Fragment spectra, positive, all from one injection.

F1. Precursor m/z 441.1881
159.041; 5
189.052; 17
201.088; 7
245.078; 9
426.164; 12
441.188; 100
Likely formula C23H30O7 ([M+Na]+, ion C23H30NaO7+). tR 485 s.
Peak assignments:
- 159.041 C8H8NaO2+
- 189.052 C9H10NaO3+
- 201.088 C11H14NaO2+
- 245.078 C12H14NaO4+
- 426.164 C22H27NaO7+•
- 441.188 precursor

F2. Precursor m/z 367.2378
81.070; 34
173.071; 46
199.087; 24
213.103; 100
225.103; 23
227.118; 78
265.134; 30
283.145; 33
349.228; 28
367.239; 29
Likely formula C23H30N2O2 ([M+H]+, ion C23H31N2O2+). tR 516 s.
Peak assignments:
- 81.070 C6H9+
- 173.071 C10H9N2O+
- 199.087 C12H11N2O+
- 213.103 C13H13N2O+
- 227.118 C14H15N2O+
- 265.134 C17H17N2O+
- 349.228 C23H29N2O+ loss of H2O
- 367.239 precursor
Structure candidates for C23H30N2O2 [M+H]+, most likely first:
- CCC(=O)N(c1ccccc1)C1CCN(CC(O)c2ccccc2)CC1C: 0.23
- none of these: 0.77

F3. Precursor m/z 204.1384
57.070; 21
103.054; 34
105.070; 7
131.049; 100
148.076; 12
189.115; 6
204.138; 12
Likely formula C13H17NO ([M+H]+, ion C13H18NO+). Likely class: Cinnamic acids and derivatives. tR 498 s.
Peak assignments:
- 57.070 C4H9+
- 103.054 C8H7+
- 105.070 C8H9+ loss of C5H9NO
- 131.049 C9H7O+ loss of C4H11N
- 148.076 C9H10NO+ loss of C4H8
- 204.138 precursor
Structure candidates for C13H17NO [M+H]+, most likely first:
- CC(C)CNC(=O)C=Cc1ccccc1: 0.35
- N-butyl-3-phenylprop-2-enamide, CCCCNC(=O)C=Cc1ccccc1: 0.08
- none of these: 0.57

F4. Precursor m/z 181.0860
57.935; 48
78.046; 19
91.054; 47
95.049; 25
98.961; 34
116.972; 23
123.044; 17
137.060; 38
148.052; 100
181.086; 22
Composition C10H13O3+; not identified further. tR 485 s.
Peak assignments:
- 78.046 C6H6+•
- 91.054 C7H7+ loss of C3H6O3
- 95.049 C6H7O+ loss of C4H6O2
- 123.044 C7H7O2+ loss of C3H6O
- 137.060 C8H9O2+ loss of C2H4O
- 148.052 C9H8O2+•
- 181.086 precursor
Structure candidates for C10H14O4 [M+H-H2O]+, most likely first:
- 3,4,5-Trimethoxybenzyl alcohol, COc1cc(CO)cc(OC)c1OC: 0.16
- none of these: 0.84

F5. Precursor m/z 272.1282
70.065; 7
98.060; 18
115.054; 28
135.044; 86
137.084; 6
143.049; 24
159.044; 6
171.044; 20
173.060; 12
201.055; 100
Piperyline, C16H17NO3, [M+H]+, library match (level 2). SMILES O=C(C=CC=Cc1ccc2c(c1)OCO2)N1CCCC1. tR 527 s.
Peak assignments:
- 98.060 C5H8NO+
- 115.054 C9H7+
- 135.044 C8H7O2+
- 143.049 C10H7O+
- 159.044 C10H7O2+
- 171.044 C11H7O2+
- 173.060 C11H9O2+ loss of C5H9NO
- 201.055 C12H9O3+ loss of C4H9N

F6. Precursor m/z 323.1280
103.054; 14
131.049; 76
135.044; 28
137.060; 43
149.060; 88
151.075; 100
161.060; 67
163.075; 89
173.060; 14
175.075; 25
Composition C20H19O4+; not identified further. tR 469 s.
Peak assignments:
- 103.054 C8H7+
- 131.049 C9H7O+
- 135.044 C8H7O2+
- 137.060 C8H9O2+
- 149.060 C9H9O2+
- 151.075 C9H11O2+
- 161.060 C10H9O2+
- 163.075 C10H11O2+
- 173.060 C11H9O2+
- 175.075 C11H11O2+

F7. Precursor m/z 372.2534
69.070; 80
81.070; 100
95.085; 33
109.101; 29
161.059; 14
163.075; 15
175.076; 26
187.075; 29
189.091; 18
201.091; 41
Best ion formula, uncertain: C23H34NO3+. tR 460 s.
Peak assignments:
- 69.070 C5H9+
- 81.070 C6H9+
- 95.085 C7H11+
- 109.101 C8H13+
- 161.059 C10H9O2+
- 163.075 C10H11O2+
- 175.076 C11H11O2+
- 187.075 C12H11O2+
- 189.091 C12H13O2+
- 201.091 C13H13O2+

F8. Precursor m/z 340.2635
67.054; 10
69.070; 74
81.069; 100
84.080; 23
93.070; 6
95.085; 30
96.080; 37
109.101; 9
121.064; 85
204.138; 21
Composition C23H34NO+; not identified further. tR 555 s.
Peak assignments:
- 67.054 C5H7+
- 69.070 C5H9+
- 81.069 C6H9+
- 84.080 C5H10N+
- 93.070 C7H9+
- 95.085 C7H11+
- 96.080 C6H10N+
- 109.101 C8H13+
- 121.064 C8H9O+
- 204.138 C13H18NO+

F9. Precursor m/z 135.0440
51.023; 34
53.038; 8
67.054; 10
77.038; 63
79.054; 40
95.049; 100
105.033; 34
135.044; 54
Composition C8H7O2+; not identified further. Possibly formed in the source. tR 517 s.
Peak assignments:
- 51.023 C4H3+ loss of C4H4O2
- 53.038 C4H5+ loss of C4H2O2
- 77.038 C6H5+ loss of C2H2O2
- 79.054 C6H7+ loss of C2O2
- 105.033 C7H5O+ loss of CH2O
- 135.044 precursor

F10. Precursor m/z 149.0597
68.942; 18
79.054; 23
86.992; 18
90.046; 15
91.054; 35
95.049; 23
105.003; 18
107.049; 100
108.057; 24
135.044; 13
Composition C9H9O2+; not identified further. tR 518 s.
Peak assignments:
- 79.054 C6H7+ loss of C3H2O2
- 90.046 C7H6+•
- 91.054 C7H7+ loss of C2H2O2
- 95.049 C6H7O+ loss of C3H2O
- 107.049 C7H7O+ loss of C2H2O
- 108.057 C7H8O+•
- 135.044 C8H7O2+ loss of CH2
Structure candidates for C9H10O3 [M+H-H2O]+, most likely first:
- 3,4-Dimethoxybenzaldehyde, COc1ccc(C=O)cc1OC: 0.15
- none of these: 0.85

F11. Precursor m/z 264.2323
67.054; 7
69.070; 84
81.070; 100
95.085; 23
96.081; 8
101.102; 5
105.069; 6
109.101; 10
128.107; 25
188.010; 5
Likely formula C17H29NO ([M+H]+, ion C17H30NO+). Likely class: Prenol lipids. tR 498 s.
Peak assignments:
- 67.054 C5H7+
- 69.070 C5H9+
- 81.070 C6H9+
- 95.085 C7H11+
- 96.081 C6H10N+
- 105.069 C8H9+
- 109.101 C8H13+
- 128.107 C7H14NO+
Structure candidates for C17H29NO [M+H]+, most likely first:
- N-[(2E,6E)-3,7,11-trimethyldodeca-2,6,10-trienyl]acetamide, CC(=O)NCC=C(C)CCC=C(C)CCC=C(C)C: 0.06
- CC(C)=CCCC(C)=CCCC(C)=CC=NCCO: 0.05
- none of these: 0.89

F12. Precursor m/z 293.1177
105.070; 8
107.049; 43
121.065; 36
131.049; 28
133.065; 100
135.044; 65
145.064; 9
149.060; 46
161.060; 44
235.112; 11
Composition C19H17O3+; not identified further. tR 459 s.
Peak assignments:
- 105.070 C8H9+
- 107.049 C7H7O+
- 121.065 C8H9O+
- 131.049 C9H7O+
- 133.065 C9H9O+
- 135.044 C8H7O2+
- 145.064 C10H9O+
- 149.060 C9H9O2+
- 161.060 C10H9O2+
- 235.112 C17H15O+ loss of C2H2O2

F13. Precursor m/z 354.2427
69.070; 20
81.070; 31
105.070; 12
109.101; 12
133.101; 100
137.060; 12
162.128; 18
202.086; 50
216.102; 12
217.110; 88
Composition C23H32NO2+; not identified further. Likely class: Prenol lipids. tR 533 s.
Peak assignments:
- 69.070 C5H9+
- 81.070 C6H9+
- 105.070 C8H9+
- 109.101 C8H13+
- 133.101 C10H13+
- 137.060 C8H9O2+
- 162.128 C11H16N+
- 202.086 C12H12NO2+
- 216.102 C13H14NO2+
- 217.110 C13H15NO2+•

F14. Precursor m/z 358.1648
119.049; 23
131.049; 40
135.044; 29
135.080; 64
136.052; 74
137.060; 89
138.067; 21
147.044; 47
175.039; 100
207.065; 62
Composition C20H24NO5+; not identified further. tR 462 s.
Peak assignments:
- 119.049 C8H7O+
- 131.049 C9H7O+
- 135.044 C8H7O2+
- 135.080 C9H11O+
- 136.052 C8H8O2+•
- 137.060 C8H9O2+
- 138.067 C8H10O2+•
- 147.044 C9H7O2+
- 175.039 C10H7O3+
- 207.065 C11H11O4+

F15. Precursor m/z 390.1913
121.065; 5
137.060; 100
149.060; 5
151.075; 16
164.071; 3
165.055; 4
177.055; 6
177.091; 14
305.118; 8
[M+NH4]+, C21H24O6, COc1cc(CC2C(=O)OCC2Cc2ccc(OC)c(OC)c2)ccc1O, arctigenin [level 2]. tR 485 s.
Peak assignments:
- 121.065 C8H9O+ methoxybenzyl
- 137.060 C8H9O2+
- 149.060 C9H9O2+
- 151.075 C9H11O2+
- 165.055 C9H9O3+
- 177.055 C10H9O3+
- 177.091 C11H13O2+

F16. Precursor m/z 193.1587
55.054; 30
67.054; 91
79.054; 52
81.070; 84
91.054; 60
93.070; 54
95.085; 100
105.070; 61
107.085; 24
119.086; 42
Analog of Perillaldehyde (C=C(C)C1CC=C(C=O)CC1); mass difference +42.0470, +C3H6. (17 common, 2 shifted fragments) So [M+H]+ of C13H20O. The formula is firmer than the structure. tR 505 s.
Peak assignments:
- 55.054 C4H7+
- 67.054 C5H7+
- 79.054 C6H7+
- 81.070 C6H9+
- 91.054 C7H7+
- 93.070 C7H9+
- 95.085 C7H11+ loss of C6H10O
- 105.070 C8H9+ loss of C5H12O
- 107.085 C8H11+ loss of C5H10O
- 119.086 C9H11+ loss of C4H10O

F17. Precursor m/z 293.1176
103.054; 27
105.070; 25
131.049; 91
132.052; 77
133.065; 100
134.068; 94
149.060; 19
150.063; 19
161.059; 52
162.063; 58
Composition C19H17O3+; not identified further. Another ion of the same compound would help confirm this. tR 519 s.
Peak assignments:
- 103.054 C8H7+
- 105.070 C8H9+
- 131.049 C9H7O+
- 133.065 C9H9O+
- 149.060 C9H9O2+
- 161.059 C10H9O2+

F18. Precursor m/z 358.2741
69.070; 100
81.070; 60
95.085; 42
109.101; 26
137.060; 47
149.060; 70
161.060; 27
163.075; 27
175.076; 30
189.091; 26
Likely formula C23H35NO2 ([M+H]+, ion C23H36NO2+). tR 548 s.
Peak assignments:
- 69.070 C5H9+
- 81.070 C6H9+
- 95.085 C7H11+
- 109.101 C8H13+
- 137.060 C8H9O2+
- 149.060 C9H9O2+
- 161.060 C10H9O2+
- 163.075 C10H11O2+
- 175.076 C11H11O2+
- 189.091 C12H13O2+

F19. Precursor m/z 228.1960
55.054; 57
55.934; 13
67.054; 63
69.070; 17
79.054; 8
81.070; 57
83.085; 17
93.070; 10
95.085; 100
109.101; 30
Composition C13H26NO2+; not identified further. tR 504 s.
Peak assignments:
- 55.054 C4H7+
- 67.054 C5H7+
- 69.070 C5H9+
- 79.054 C6H7+
- 81.070 C6H9+
- 83.085 C6H11+
- 93.070 C7H9+
- 95.085 C7H11+
- 109.101 C8H13+

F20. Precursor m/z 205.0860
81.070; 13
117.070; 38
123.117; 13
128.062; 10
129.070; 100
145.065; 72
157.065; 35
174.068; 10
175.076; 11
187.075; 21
Composition C12H13O3+; not identified further. tR 518 s.
Peak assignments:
- 81.070 C6H9+
- 117.070 C9H9+ loss of C3H4O3
- 129.070 C10H9+ loss of C2H4O3
- 145.065 C10H9O+ loss of C2H4O2
- 157.065 C11H9O+ loss of CH4O2
- 175.076 C11H11O2+ loss of CH2O
- 187.075 C12H11O2+ loss of H2O

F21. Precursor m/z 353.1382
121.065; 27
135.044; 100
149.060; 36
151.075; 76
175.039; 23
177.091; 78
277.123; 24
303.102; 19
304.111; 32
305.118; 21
Composition C21H21O5+; not identified further. tR 522 s.
Peak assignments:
- 121.065 C8H9O+
- 135.044 C8H7O2+
- 149.060 C9H9O2+
- 151.075 C9H11O2+
- 175.039 C10H7O3+
- 177.091 C11H13O2+
- 303.102 C20H15O3+ loss of CH6O2

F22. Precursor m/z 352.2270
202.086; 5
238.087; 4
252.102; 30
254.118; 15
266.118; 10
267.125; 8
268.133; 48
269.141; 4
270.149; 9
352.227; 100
Composition C23H30NO2+; not identified further. tR 489 s.
Peak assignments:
- 202.086 C12H12NO2+
- 238.087 C15H12NO2+
- 252.102 C16H14NO2+
- 254.118 C16H16NO2+ loss of C7H14
- 266.118 C17H16NO2+ loss of C6H14
- 267.125 C17H17NO2+•
- 268.133 C17H18NO2+ loss of C6H12
- 270.149 C17H20NO2+ loss of C6H10
- 352.227 precursor

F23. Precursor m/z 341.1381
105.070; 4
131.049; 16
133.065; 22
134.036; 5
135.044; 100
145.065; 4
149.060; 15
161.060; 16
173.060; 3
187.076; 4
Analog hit: Knemolic acid B | O=C(O)c1c(O)cccc1CCCCCCc1ccc2c(c1)OCO2 | [M+H-H2O]+ | delta +15.9949 | +O. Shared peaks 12, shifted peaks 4. Ion formula C20H21O5+. Likely change: an extra oxygen (hydroxylated or oxidized form). The link is tentative. tR 519 s.
Peak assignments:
- 105.070 C8H9+
- 131.049 C9H7O+
- 133.065 C9H9O+
- 135.044 C8H7O2+
- 145.065 C10H9O+
- 149.060 C9H9O2+
- 161.060 C10H9O2+
- 173.060 C11H9O2+
- 187.076 C12H11O2+

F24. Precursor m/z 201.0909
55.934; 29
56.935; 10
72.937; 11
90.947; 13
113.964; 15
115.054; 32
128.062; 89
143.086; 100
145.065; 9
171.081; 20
Composition C13H13O2+; not identified further. tR 519 s.
Peak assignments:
- 115.054 C9H7+ loss of C4H6O2
- 128.062 C10H8+•
- 143.086 C11H11+ loss of C2H2O2
- 145.065 C10H9O+ loss of C3H4O
- 171.081 C12H11O+ loss of CH2O

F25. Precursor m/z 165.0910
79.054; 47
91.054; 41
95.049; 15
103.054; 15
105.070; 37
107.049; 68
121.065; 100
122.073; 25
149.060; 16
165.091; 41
Composition C10H13O2+; not identified further. tR 522 s.
Peak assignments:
- 79.054 C6H7+ loss of C4H6O2
- 91.054 C7H7+ loss of C3H6O2
- 95.049 C6H7O+ loss of C4H6O
- 103.054 C8H7+ loss of C2H6O2
- 105.070 C8H9+ loss of C2H4O2
- 107.049 C7H7O+ loss of C3H6O
- 121.065 C8H9O+ loss of C2H4O
- 122.073 C8H10O+•
- 149.060 C9H9O2+ loss of CH4
- 165.091 precursor

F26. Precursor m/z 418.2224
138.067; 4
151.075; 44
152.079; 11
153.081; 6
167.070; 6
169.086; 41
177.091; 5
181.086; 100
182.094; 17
Composition C23H32NO6+; not identified further. tR 485 s.
Peak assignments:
- 151.075 C9H11O2+
- 167.070 C9H11O3+
- 169.086 C9H13O3+
- 177.091 C11H13O2+
- 181.086 C10H13O3+
- 182.094 C10H14O3+•

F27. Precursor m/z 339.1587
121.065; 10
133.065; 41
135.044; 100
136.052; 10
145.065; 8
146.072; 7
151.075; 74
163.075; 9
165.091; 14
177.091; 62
Composition C21H23O4+; not identified further. tR 481 s.
Peak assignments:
- 121.065 C8H9O+
- 133.065 C9H9O+
- 135.044 C8H7O2+
- 145.065 C10H9O+
- 151.075 C9H11O2+
- 163.075 C10H11O2+
- 165.091 C10H13O2+
- 177.091 C11H13O2+

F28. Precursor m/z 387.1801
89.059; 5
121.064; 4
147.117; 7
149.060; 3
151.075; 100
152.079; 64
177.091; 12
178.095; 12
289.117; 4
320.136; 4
Likely formula C22H26O6 ([M+H]+, ion C22H27O6+). tR 535 s.
Peak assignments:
- 121.064 C8H9O+
- 147.117 C11H15+
- 151.075 C9H11O2+
- 177.091 C11H13O2+
Structure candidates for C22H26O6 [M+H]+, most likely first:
- Arctigenin methyl ether, COc1ccc(CC2COC(=O)C2Cc2ccc(OC)c(OC)c2)cc1OC: 0.48
- none of these: 0.52

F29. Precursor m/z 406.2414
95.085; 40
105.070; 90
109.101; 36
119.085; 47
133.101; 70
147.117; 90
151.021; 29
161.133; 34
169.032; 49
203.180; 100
Best ion formula, uncertain: C23H36NO3S+. tR 457 s.
Peak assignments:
- 95.085 C7H11+
- 105.070 C8H9+
- 109.101 C8H13+
- 119.085 C9H11+
- 133.101 C10H13+
- 147.117 C11H15+
- 151.021 C8H7OS+
- 161.133 C12H17+
- 169.032 C8H9O2S+
- 203.180 C15H23+

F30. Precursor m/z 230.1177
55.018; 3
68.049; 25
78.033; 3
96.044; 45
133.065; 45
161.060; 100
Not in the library, but it fragments like Piperlotine A (COc1ccc(C=CC(=O)N2CCCC2)cc1) offset by -2.0157 = -H2. (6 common, 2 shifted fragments) So [M+H]+ of C14H15NO2. Likely change: two fewer hydrogens (one more ring or double bond). The scaffold is a hypothesis. tR 482 s.
Peak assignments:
- 55.018 C3H3O+
- 68.049 C4H6N+
- 96.044 C5H6NO+
- 133.065 C9H9O+ loss of C5H7NO
- 161.060 C10H9O2+ loss of C4H7N

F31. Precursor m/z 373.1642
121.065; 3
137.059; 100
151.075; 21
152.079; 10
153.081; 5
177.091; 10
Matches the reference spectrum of arctigenin. Formula C21H24O6, ion [M+H]+, structure COc1cc(CC2C(=O)OCC2Cc2ccc(OC)c(OC)c2)ccc1O. tR 485 s.
Peak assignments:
- 121.065 C8H9O+ methoxybenzyl
- 137.059 C8H9O2+
- 151.075 C9H11O2+
- 177.091 C11H13O2+

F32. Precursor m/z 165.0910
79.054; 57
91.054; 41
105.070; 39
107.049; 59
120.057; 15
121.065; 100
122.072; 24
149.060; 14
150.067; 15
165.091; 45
Composition C10H13O2+; not identified further. tR 481 s.
Peak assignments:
- 79.054 C6H7+ loss of C4H6O2
- 91.054 C7H7+ loss of C3H6O2
- 105.070 C8H9+ loss of C2H4O2
- 107.049 C7H7O+ loss of C3H6O
- 120.057 C8H8O+•
- 121.065 C8H9O+ loss of C2H4O
- 122.072 C8H10O+•
- 149.060 C9H9O2+ loss of CH4
- 150.067 C9H10O2+•
- 165.091 precursor

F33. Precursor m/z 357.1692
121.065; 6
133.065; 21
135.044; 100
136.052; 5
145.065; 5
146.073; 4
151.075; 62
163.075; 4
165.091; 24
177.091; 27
Composition C21H25O5+; not identified further. tR 481 s.
Peak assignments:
- 121.065 C8H9O+
- 133.065 C9H9O+
- 135.044 C8H7O2+
- 145.065 C10H9O+
- 151.075 C9H11O2+
- 163.075 C10H11O2+
- 165.091 C10H13O2+
- 177.091 C11H13O2+

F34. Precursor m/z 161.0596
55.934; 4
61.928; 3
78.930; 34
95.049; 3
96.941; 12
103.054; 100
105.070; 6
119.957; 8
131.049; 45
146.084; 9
Composition C10H9O2+; not identified further. Possibly formed in the source. tR 519 s.
Peak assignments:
- 103.054 C8H7+ loss of C2H2O2
- 105.070 C8H9+ loss of C2O2
- 131.049 C9H7O+ loss of CH2O

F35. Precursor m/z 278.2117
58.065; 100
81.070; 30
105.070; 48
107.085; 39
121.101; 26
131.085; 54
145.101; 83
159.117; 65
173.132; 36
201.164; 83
Composition C17H28NO2+; not identified further. tR 525 s.
Peak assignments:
- 58.065 C3H8N+
- 81.070 C6H9+
- 105.070 C8H9+
- 107.085 C8H11+
- 121.101 C9H13+
- 131.085 C10H11+
- 145.101 C11H13+
- 159.117 C12H15+
- 173.132 C13H17+
- 201.164 C15H21+ loss of C2H7NO2

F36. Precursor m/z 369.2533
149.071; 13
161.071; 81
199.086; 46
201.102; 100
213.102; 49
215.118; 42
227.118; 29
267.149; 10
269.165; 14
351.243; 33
Likely formula C23H32N2O2 ([M+H]+, ion C23H33N2O2+). tR 516 s.
Peak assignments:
- 149.071 C8H9N2O+
- 161.071 C9H9N2O+
- 199.086 C12H11N2O+
- 201.102 C12H13N2O+
- 213.102 C13H13N2O+
- 215.118 C13H15N2O+
- 227.118 C14H15N2O+
- 267.149 C17H19N2O+
- 269.165 C17H21N2O+
- 351.243 C23H31N2O+ loss of H2O

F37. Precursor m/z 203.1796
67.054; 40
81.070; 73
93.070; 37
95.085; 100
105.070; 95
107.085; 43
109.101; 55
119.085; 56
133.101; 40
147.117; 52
Composition C15H23+; not identified further. tR 548 s.
Peak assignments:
- 67.054 C5H7+
- 81.070 C6H9+
- 93.070 C7H9+
- 95.085 C7H11+
- 105.070 C8H9+ loss of C7H14
- 107.085 C8H11+ loss of C7H12
- 109.101 C8H13+ loss of C7H10
- 119.085 C9H11+ loss of C6H12
- 133.101 C10H13+ loss of C5H10
- 147.117 C11H15+ loss of C4H8

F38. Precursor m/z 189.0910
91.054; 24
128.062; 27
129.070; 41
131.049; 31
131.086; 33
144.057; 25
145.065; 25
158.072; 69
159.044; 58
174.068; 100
Composition C12H13O2+; not identified further. tR 517 s.
Peak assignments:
- 91.054 C7H7+ loss of C5H6O2
- 128.062 C10H8+•
- 129.070 C10H9+ loss of C2H4O2
- 131.049 C9H7O+ loss of C3H6O
- 131.086 C10H11+ loss of C2H2O2
- 144.057 C10H8O+•
- 145.065 C10H9O+ loss of C2H4O
- 158.072 C11H10O+•
- 159.044 C10H7O2+ loss of C2H6
- 174.068 C11H10O2+•

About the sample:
Sample origin: Piper
MS platform: Orbitrap ID-X
Preparation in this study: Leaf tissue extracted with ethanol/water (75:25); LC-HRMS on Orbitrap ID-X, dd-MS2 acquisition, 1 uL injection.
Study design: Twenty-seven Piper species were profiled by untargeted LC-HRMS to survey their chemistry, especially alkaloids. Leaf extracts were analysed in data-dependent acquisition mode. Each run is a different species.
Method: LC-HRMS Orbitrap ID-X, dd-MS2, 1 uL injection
Extract: ethanol/water 75:25
Material: leaf
Data set: Piper Plants LC-HRMS Screening
